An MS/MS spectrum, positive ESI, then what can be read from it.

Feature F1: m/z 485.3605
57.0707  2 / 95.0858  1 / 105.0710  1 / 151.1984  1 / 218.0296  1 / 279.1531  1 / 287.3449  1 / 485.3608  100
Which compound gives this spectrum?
Unassigned. CE 27.5.

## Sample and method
Species named by the depositors: Osmanthus fragrans
Mass spectrometer: Q Exactive
Title: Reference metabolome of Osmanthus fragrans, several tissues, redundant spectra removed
